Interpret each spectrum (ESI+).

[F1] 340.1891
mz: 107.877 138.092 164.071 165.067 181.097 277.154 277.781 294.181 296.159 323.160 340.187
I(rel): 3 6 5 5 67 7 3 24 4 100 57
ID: Likely formula C16H25N3O5 ([M+H]+, ion C16H26N3O5+). Elutes at 28.5 min.
Assigned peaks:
340.187 C16H26N3O5+ precursor
323.160 C16H23N2O5+
294.181 C15H24N3O3+
277.154 C15H21N2O3+
181.097 C9H13N2O2+
165.067 C8H9N2O2+
164.071 C9H10NO2+
138.092 C8H12NO+

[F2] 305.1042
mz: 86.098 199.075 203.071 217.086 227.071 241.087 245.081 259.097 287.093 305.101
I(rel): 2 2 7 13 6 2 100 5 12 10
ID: Likely formula C16H16O6 ([M+H]+, ion C16H17O6+). Elutes at 28.5 min.
Assigned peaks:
305.101 C16H17O6+ precursor
287.093 C16H15O5+
259.097 C15H15O4+
245.081 C14H13O4+
227.071 C14H11O3+
217.086 C13H13O3+
203.071 C12H11O3+

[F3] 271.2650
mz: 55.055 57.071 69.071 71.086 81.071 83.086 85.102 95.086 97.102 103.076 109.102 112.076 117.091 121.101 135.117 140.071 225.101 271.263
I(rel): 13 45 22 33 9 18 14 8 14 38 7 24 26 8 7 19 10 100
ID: Likely formula C17H34O2 ([M+H]+, ion C17H35O2+). Likely class: Fatty Acyls. Elutes at 28.5 min.
Candidates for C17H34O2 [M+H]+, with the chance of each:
0.38 Methyl hexadecanoate, CCCCCCCCCCCCCCCC(=O)OC
0.62 something else
Assigned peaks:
271.263 C17H35O2+ precursor
135.117 C10H15+
121.101 C9H13+
117.091 C6H13O2+
109.102 C8H13+
103.076 C5H11O2+
97.102 C7H13+
95.086 C7H11+
85.102 C6H13+
83.086 C6H11+
81.071 C6H9+
71.086 C5H11+
69.071 C5H9+
57.071 C4H9+
55.055 C4H7+

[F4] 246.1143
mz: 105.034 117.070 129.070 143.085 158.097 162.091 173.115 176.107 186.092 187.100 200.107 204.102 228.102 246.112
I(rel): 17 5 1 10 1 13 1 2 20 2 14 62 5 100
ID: The ion is C14H16NO3+. Elutes at 28.5 min.
Assigned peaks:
246.112 C14H16NO3+ precursor
228.102 C14H14NO2+
204.102 C12H14NO2+
200.107 C13H14NO+
186.092 C12H12NO+
162.091 C10H12NO+
143.085 C11H11+
117.070 C9H9+
105.034 C7H5O+

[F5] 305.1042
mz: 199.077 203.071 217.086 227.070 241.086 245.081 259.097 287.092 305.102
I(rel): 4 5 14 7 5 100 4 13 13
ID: Likely formula C16H16O6 ([M+H]+, ion C16H17O6+). Elutes at 28.5 min.
Assigned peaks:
305.102 C16H17O6+ precursor
287.092 C16H15O5+
259.097 C15H15O4+
245.081 C14H13O4+
241.086 C15H13O3+
227.070 C14H11O3+
217.086 C13H13O3+
203.071 C12H11O3+

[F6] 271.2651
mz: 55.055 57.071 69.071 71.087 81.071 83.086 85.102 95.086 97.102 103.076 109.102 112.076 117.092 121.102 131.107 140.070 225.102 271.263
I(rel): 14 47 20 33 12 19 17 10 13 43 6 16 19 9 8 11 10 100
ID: Likely formula C17H34O2 ([M+H]+, ion C17H35O2+). Likely class: Fatty Acyls. Elutes at 28.6 min.
Candidates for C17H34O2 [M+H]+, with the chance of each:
0.38 Methyl hexadecanoate, CCCCCCCCCCCCCCCC(=O)OC
0.62 something else
Assigned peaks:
271.263 C17H35O2+ precursor
131.107 C7H15O2+
121.102 C9H13+
117.092 C6H13O2+
109.102 C8H13+
103.076 C5H11O2+
97.102 C7H13+
95.086 C7H11+
85.102 C6H13+
83.086 C6H11+
81.071 C6H9+
71.087 C5H11+
69.071 C5H9+
57.071 C4H9+
55.055 C4H7+

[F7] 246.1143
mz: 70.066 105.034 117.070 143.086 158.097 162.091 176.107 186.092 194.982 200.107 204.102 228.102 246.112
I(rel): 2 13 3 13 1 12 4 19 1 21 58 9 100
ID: The ion is C14H16NO3+. Elutes at 28.6 min.
Assigned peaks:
246.112 C14H16NO3+ precursor
228.102 C14H14NO2+
204.102 C12H14NO2+
200.107 C13H14NO+
186.092 C12H12NO+
176.107 C11H14NO+
162.091 C10H12NO+
143.086 C11H11+
117.070 C9H9+
105.034 C7H5O+

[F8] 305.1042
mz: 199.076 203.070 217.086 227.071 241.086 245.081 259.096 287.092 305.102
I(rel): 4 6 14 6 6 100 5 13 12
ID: Likely formula C16H16O6 ([M+H]+, ion C16H17O6+). Elutes at 28.6 min.
Assigned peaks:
305.102 C16H17O6+ precursor
287.092 C16H15O5+
259.096 C15H15O4+
245.081 C14H13O4+
241.086 C15H13O3+
227.071 C14H11O3+
217.086 C13H13O3+
203.070 C12H11O3+

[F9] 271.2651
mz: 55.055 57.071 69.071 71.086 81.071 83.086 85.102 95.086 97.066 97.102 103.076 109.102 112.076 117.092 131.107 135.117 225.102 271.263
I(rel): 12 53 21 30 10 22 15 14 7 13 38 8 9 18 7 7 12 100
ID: Likely formula C17H34O2 ([M+H]+, ion C17H35O2+). Likely class: Fatty Acyls. Elutes at 28.6 min.
Candidates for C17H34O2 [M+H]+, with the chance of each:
0.38 Methyl hexadecanoate, CCCCCCCCCCCCCCCC(=O)OC
0.62 something else
Assigned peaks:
271.263 C17H35O2+ precursor
135.117 C10H15+
131.107 C7H15O2+
117.092 C6H13O2+
109.102 C8H13+
103.076 C5H11O2+
97.102 C7H13+
97.066 C6H9O+
95.086 C7H11+
85.102 C6H13+
83.086 C6H11+
81.071 C6H9+
71.086 C5H11+
69.071 C5H9+
57.071 C4H9+
55.055 C4H7+

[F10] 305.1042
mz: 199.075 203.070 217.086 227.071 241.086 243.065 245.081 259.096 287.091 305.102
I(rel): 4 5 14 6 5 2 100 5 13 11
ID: Likely formula C16H16O6 ([M+H]+, ion C16H17O6+). Elutes at 28.6 min.
Assigned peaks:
305.102 C16H17O6+ precursor
287.091 C16H15O5+
259.096 C15H15O4+
245.081 C14H13O4+
241.086 C15H13O3+
227.071 C14H11O3+
217.086 C13H13O3+
203.070 C12H11O3+

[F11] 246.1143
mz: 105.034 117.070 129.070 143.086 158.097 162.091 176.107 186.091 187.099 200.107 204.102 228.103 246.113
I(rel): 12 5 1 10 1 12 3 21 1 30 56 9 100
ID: The ion is C14H16NO3+. Elutes at 28.6 min.
Assigned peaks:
246.113 C14H16NO3+ precursor
228.103 C14H14NO2+
204.102 C12H14NO2+
200.107 C13H14NO+
186.091 C12H12NO+
176.107 C11H14NO+
162.091 C10H12NO+
143.086 C11H11+
117.070 C9H9+
105.034 C7H5O+

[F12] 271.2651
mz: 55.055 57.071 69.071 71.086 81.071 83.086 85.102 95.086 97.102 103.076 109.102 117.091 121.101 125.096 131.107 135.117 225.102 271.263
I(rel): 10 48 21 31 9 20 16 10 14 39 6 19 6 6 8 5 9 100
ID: Likely formula C17H34O2 ([M+H]+, ion C17H35O2+). Likely class: Fatty Acyls. Elutes at 28.6 min.
Candidates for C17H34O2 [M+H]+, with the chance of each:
0.38 Methyl hexadecanoate, CCCCCCCCCCCCCCCC(=O)OC
0.62 something else
Assigned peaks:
271.263 C17H35O2+ precursor
135.117 C10H15+
131.107 C7H15O2+
125.096 C8H13O+
121.101 C9H13+
117.091 C6H13O2+
109.102 C8H13+
103.076 C5H11O2+
97.102 C7H13+
95.086 C7H11+
85.102 C6H13+
83.086 C6H11+
81.071 C6H9+
71.086 C5H11+
69.071 C5H9+
57.071 C4H9+
55.055 C4H7+

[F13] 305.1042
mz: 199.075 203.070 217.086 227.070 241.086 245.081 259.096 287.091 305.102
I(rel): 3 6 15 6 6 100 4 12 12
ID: Likely formula C16H16O6 ([M+H]+, ion C16H17O6+). Elutes at 28.6 min.
Assigned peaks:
305.102 C16H17O6+ precursor
287.091 C16H15O5+
245.081 C14H13O4+
241.086 C15H13O3+
227.070 C14H11O3+
217.086 C13H13O3+
203.070 C12H11O3+

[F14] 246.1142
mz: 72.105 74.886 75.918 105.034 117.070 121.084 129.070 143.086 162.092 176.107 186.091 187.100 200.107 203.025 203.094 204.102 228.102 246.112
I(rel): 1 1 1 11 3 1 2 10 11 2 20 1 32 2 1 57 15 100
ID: The ion is C14H16NO3+. Elutes at 28.6 min.
Assigned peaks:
246.112 C14H16NO3+ precursor
228.102 C14H14NO2+
204.102 C12H14NO2+
200.107 C13H14NO+
186.091 C12H12NO+
162.092 C10H12NO+
143.086 C11H11+
117.070 C9H9+
105.034 C7H5O+

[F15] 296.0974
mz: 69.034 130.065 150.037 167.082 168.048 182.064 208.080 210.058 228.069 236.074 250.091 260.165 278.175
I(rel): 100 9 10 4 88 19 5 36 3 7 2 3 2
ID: Ion formula probably C14H18NO4S+. Elutes at 28.6 min.
Assigned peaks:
236.074 C12H14NO2S+
210.058 C10H12NO2S+
208.080 C11H14NOS+
182.064 C9H12NOS+
168.048 C8H10NOS+
150.037 C8H8NS+
130.065 C9H8N+
69.034 C4H5O+

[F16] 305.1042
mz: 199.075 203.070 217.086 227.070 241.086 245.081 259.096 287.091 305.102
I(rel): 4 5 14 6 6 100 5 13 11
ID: Likely formula C16H16O6 ([M+H]+, ion C16H17O6+). Elutes at 28.6 min.
Assigned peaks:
305.102 C16H17O6+ precursor
287.091 C16H15O5+
259.096 C15H15O4+
245.081 C14H13O4+
241.086 C15H13O3+
227.070 C14H11O3+
217.086 C13H13O3+
203.070 C12H11O3+
199.075 C13H11O2+

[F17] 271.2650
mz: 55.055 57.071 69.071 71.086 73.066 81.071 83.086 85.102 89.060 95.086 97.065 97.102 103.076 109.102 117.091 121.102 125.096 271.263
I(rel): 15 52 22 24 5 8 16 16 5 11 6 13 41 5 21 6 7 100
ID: Likely formula C17H34O2 ([M+H]+, ion C17H35O2+). Likely class: Fatty Acyls. Elutes at 28.6 min.
Candidates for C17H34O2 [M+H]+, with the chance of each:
0.38 Methyl hexadecanoate, CCCCCCCCCCCCCCCC(=O)OC
0.62 something else
Assigned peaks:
271.263 C17H35O2+ precursor
125.096 C8H13O+
121.102 C9H13+
117.091 C6H13O2+
109.102 C8H13+
103.076 C5H11O2+
97.102 C7H13+
97.065 C6H9O+
95.086 C7H11+
85.102 C6H13+
83.086 C6H11+
81.071 C6H9+
73.066 C4H9O+
71.086 C5H11+
69.071 C5H9+
57.071 C4H9+
55.055 C4H7+

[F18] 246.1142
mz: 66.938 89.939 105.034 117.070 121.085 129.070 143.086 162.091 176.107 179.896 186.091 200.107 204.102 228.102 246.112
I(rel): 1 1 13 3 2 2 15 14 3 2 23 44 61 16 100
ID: The ion is C14H16NO3+. Elutes at 28.6 min.
Assigned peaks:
246.112 C14H16NO3+ precursor
228.102 C14H14NO2+
204.102 C12H14NO2+
200.107 C13H14NO+
186.091 C12H12NO+
176.107 C11H14NO+
162.091 C10H12NO+
143.086 C11H11+
117.070 C9H9+
105.034 C7H5O+

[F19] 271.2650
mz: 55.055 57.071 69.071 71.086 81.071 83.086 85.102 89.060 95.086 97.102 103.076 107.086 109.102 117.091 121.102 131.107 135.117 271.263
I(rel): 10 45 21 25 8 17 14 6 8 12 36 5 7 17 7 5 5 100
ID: Likely formula C17H34O2 ([M+H]+, ion C17H35O2+). Likely class: Fatty Acyls. Elutes at 28.7 min.
Candidates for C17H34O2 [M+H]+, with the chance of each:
0.38 Methyl hexadecanoate, CCCCCCCCCCCCCCCC(=O)OC
0.62 something else
Assigned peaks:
271.263 C17H35O2+ precursor
135.117 C10H15+
131.107 C7H15O2+
121.102 C9H13+
117.091 C6H13O2+
109.102 C8H13+
107.086 C8H11+
103.076 C5H11O2+
97.102 C7H13+
95.086 C7H11+
85.102 C6H13+
83.086 C6H11+
81.071 C6H9+
71.086 C5H11+
69.071 C5H9+
57.071 C4H9+

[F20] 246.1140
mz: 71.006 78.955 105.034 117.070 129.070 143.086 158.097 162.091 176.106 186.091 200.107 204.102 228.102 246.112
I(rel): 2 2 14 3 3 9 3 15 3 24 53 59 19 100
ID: The ion is C14H16NO3+. Elutes at 28.7 min.
Assigned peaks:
246.112 C14H16NO3+ precursor
228.102 C14H14NO2+
204.102 C12H14NO2+
200.107 C13H14NO+
186.091 C12H12NO+
162.091 C10H12NO+
158.097 C11H12N+
143.086 C11H11+
129.070 C10H9+
117.070 C9H9+
105.034 C7H5O+

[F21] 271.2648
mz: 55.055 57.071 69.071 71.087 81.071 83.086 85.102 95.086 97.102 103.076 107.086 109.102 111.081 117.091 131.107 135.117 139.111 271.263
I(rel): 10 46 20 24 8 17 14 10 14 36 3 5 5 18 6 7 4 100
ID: Likely formula C17H34O2 ([M+H]+, ion C17H35O2+). Likely class: Fatty Acyls. Elutes at 28.7 min.
Candidates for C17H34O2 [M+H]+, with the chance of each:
0.38 Methyl hexadecanoate, CCCCCCCCCCCCCCCC(=O)OC
0.62 something else
Assigned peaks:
271.263 C17H35O2+ precursor
139.111 C9H15O+
135.117 C10H15+
131.107 C7H15O2+
117.091 C6H13O2+
111.081 C7H11O+
109.102 C8H13+
107.086 C8H11+
103.076 C5H11O2+
97.102 C7H13+
95.086 C7H11+
85.102 C6H13+
83.086 C6H11+
81.071 C6H9+
71.087 C5H11+
69.071 C5H9+
57.071 C4H9+

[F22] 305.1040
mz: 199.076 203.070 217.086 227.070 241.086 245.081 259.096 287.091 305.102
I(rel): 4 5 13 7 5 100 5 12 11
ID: Likely formula C16H16O6 ([M+H]+, ion C16H17O6+). Elutes at 28.7 min.
Assigned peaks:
305.102 C16H17O6+ precursor
287.091 C16H15O5+
259.096 C15H15O4+
245.081 C14H13O4+
241.086 C15H13O3+
227.070 C14H11O3+
217.086 C13H13O3+
203.070 C12H11O3+
199.076 C13H11O2+

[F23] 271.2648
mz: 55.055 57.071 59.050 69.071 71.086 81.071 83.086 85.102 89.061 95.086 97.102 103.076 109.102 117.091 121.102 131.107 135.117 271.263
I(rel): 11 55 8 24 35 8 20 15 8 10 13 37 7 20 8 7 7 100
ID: Likely formula C17H34O2 ([M+H]+, ion C17H35O2+). Likely class: Fatty Acyls. Elutes at 28.7 min.
Candidates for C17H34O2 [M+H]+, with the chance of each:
0.38 Methyl hexadecanoate, CCCCCCCCCCCCCCCC(=O)OC
0.62 something else
Assigned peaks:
271.263 C17H35O2+ precursor
135.117 C10H15+
131.107 C7H15O2+
121.102 C9H13+
117.091 C6H13O2+
109.102 C8H13+
103.076 C5H11O2+
97.102 C7H13+
95.086 C7H11+
85.102 C6H13+
83.086 C6H11+
81.071 C6H9+
71.086 C5H11+
69.071 C5H9+
59.050 C3H7O+
57.071 C4H9+
55.055 C4H7+

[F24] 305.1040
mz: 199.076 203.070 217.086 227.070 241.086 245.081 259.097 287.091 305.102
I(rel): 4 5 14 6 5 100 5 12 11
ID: Likely formula C16H16O6 ([M+H]+, ion C16H17O6+). Elutes at 28.7 min.
Assigned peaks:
305.102 C16H17O6+ precursor
287.091 C16H15O5+
259.097 C15H15O4+
245.081 C14H13O4+
241.086 C15H13O3+
227.070 C14H11O3+
217.086 C13H13O3+
203.070 C12H11O3+

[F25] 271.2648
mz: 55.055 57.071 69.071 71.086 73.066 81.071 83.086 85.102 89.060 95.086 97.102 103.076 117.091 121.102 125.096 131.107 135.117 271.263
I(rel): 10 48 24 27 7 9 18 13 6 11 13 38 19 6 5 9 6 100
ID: Likely formula C17H34O2 ([M+H]+, ion C17H35O2+). Likely class: Fatty Acyls. Elutes at 28.7 min.
Candidates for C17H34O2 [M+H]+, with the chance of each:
0.38 Methyl hexadecanoate, CCCCCCCCCCCCCCCC(=O)OC
0.62 something else
Assigned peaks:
271.263 C17H35O2+ precursor
135.117 C10H15+
131.107 C7H15O2+
125.096 C8H13O+
121.102 C9H13+
117.091 C6H13O2+
103.076 C5H11O2+
97.102 C7H13+
95.086 C7H11+
85.102 C6H13+
83.086 C6H11+
81.071 C6H9+
73.066 C4H9O+
71.086 C5H11+
69.071 C5H9+
57.071 C4H9+
55.055 C4H7+

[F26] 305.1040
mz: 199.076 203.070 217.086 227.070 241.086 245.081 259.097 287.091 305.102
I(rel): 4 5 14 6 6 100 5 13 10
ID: Likely formula C16H16O6 ([M+H]+, ion C16H17O6+). Elutes at 28.8 min.
Assigned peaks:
305.102 C16H17O6+ precursor
287.091 C16H15O5+
259.097 C15H15O4+
245.081 C14H13O4+
241.086 C15H13O3+
227.070 C14H11O3+
217.086 C13H13O3+
203.070 C12H11O3+
199.076 C13H11O2+

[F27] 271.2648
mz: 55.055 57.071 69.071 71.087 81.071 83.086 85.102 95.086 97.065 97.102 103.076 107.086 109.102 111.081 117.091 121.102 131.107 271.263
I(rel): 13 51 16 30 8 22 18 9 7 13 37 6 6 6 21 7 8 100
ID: Likely formula C17H34O2 ([M+H]+, ion C17H35O2+). Likely class: Fatty Acyls. Elutes at 28.8 min.
Candidates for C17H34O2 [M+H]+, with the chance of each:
0.38 Methyl hexadecanoate, CCCCCCCCCCCCCCCC(=O)OC
0.62 something else
Assigned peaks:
271.263 C17H35O2+ precursor
131.107 C7H15O2+
121.102 C9H13+
117.091 C6H13O2+
111.081 C7H11O+
109.102 C8H13+
107.086 C8H11+
103.076 C5H11O2+
97.102 C7H13+
97.065 C6H9O+
95.086 C7H11+
85.102 C6H13+
83.086 C6H11+
81.071 C6H9+
71.087 C5H11+
69.071 C5H9+
57.071 C4H9+
55.055 C4H7+

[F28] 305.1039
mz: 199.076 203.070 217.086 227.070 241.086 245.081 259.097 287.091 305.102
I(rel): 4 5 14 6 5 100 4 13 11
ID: Likely formula C16H16O6 ([M+H]+, ion C16H17O6+). Elutes at 28.8 min.
Assigned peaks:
305.102 C16H17O6+ precursor
287.091 C16H15O5+
259.097 C15H15O4+
245.081 C14H13O4+
241.086 C15H13O3+
227.070 C14H11O3+
217.086 C13H13O3+
203.070 C12H11O3+
199.076 C13H11O2+

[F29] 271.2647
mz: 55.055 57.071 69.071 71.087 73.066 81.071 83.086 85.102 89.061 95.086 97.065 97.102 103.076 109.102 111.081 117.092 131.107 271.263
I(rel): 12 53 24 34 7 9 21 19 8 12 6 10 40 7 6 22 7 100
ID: Likely formula C17H34O2 ([M+H]+, ion C17H35O2+). Likely class: Fatty Acyls. Elutes at 28.8 min.
Candidates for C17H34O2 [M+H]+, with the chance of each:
0.38 Methyl hexadecanoate, CCCCCCCCCCCCCCCC(=O)OC
0.62 something else
Assigned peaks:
271.263 C17H35O2+ precursor
131.107 C7H15O2+
117.092 C6H13O2+
111.081 C7H11O+
109.102 C8H13+
103.076 C5H11O2+
97.102 C7H13+
97.065 C6H9O+
95.086 C7H11+
85.102 C6H13+
83.086 C6H11+
81.071 C6H9+
73.066 C4H9O+
71.087 C5H11+
69.071 C5H9+
57.071 C4H9+
55.055 C4H7+

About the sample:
Organism or sample type: Streptomyces coelicolor
MS platform: Diones UltiMate 3000
Preparation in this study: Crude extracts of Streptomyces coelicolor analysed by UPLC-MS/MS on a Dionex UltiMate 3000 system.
Title: Streptomyces data August 2019
Keywords: Streptomyces
MassIVE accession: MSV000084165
